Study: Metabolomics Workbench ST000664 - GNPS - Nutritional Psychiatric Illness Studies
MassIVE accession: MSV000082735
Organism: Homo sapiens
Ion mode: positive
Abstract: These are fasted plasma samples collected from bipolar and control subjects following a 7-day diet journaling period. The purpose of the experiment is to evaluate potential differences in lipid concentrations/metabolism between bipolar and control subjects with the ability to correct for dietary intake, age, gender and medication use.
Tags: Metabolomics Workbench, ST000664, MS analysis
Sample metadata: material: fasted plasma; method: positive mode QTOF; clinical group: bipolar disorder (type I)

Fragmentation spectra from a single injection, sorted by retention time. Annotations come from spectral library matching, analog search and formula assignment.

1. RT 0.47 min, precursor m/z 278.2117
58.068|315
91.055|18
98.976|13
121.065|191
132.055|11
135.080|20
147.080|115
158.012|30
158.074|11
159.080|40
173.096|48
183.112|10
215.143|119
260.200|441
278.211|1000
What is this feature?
[M+H]+ of Venlafaxine (C17H27NO2); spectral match. COc1ccc(C(CN(C)C)C2(O)CCCCC2)cc1. Compound class: Benzenoids > Phenol ethers.
Assigned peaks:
  m/z 278.211 C17H28NO2+ precursor
  m/z 260.200 C17H26NO+
  m/z 215.143 C15H19O+
  m/z 147.080 C10H11O+
  m/z 135.080 C9H11O+
  m/z 121.065 C8H9O+

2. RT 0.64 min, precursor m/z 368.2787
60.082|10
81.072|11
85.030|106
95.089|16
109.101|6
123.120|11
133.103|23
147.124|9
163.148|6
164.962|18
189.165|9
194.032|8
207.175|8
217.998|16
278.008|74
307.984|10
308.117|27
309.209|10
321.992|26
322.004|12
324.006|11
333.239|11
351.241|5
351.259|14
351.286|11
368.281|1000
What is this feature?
Fragments are those of a acylcarnitine. Mass fits CAR 14:2, C21H37NO4, as [M+H]+.
Assigned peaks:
  m/z 368.281 C21H38NO4+ precursor
  m/z 207.175 C14H23O+
  m/z 189.165 C14H21+
  m/z 163.148 C12H19+
  m/z 109.101 C8H13+
  m/z 85.030 C4H5O2+
  m/z 60.082 C3H10N+

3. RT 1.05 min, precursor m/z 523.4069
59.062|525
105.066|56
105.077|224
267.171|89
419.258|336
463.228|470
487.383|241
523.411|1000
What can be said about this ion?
Unknown.

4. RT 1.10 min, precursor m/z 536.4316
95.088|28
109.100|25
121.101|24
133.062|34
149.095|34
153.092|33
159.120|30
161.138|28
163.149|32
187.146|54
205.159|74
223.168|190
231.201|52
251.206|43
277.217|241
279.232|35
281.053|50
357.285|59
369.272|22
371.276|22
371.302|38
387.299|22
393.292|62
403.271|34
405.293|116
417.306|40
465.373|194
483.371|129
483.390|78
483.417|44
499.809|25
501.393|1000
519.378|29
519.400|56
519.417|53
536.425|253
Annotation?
Ion C32H58NO5+, likely [M+NH4]+ of C32H54O5; structure open. Estimated probability 0.92.
Assigned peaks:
  m/z 501.393 C32H53O4+
  m/z 465.373 C32H49O2+
  m/z 277.217 C18H29O2+
  m/z 205.159 C14H21O+

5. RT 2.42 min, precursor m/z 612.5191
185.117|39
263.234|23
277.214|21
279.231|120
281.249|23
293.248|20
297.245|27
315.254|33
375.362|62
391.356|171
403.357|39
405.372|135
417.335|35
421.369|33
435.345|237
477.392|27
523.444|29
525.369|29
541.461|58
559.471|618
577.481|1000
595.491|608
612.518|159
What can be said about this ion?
Ion C36H70NO6+, likely [M+NH4]+ of C36H66O6; structure open. Estimated probability 0.86.
Assigned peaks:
  m/z 612.518 C36H70NO6+ precursor
  m/z 595.491 C36H67O6+
  m/z 577.481 C36H65O5+
  m/z 559.471 C36H63O4+
  m/z 541.461 C36H61O3+
  m/z 405.372 C27H49O2+
  m/z 391.356 C26H47O2+
  m/z 375.362 C26H47O+
  m/z 279.231 C18H31O2+

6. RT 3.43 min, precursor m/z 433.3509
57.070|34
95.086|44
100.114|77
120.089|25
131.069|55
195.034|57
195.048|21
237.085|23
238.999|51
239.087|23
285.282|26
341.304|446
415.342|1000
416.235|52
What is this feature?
The ion is C24H49O6+. Another ion of the same compound would help confirm this. Estimated probability 0.93.
Assigned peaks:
  m/z 415.342 C24H47O5+
  m/z 341.304 C21H41O3+
  m/z 131.069 C6H11O3+
  m/z 95.086 C7H11+

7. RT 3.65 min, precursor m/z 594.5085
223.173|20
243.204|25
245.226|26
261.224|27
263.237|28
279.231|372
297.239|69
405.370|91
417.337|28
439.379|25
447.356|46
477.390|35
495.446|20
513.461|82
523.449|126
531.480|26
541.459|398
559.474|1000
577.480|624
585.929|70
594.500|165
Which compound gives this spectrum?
Ion C36H68NO5+, likely [M+NH4]+ of C36H64O5; structure open. Estimated probability 0.84.
Assigned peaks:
  m/z 577.480 C36H65O5+
  m/z 559.474 C36H63O4+
  m/z 541.459 C36H61O3+
  m/z 523.449 C36H59O2+
  m/z 279.231 C18H31O2+

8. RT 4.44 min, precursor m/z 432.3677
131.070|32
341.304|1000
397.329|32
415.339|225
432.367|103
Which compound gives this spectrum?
Ion C24H50NO5+, likely [M+NH4]+ of C24H46O5; structure open. Estimated probability 0.99.
Assigned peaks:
  m/z 432.367 C24H50NO5+ precursor
  m/z 341.304 C21H41O3+
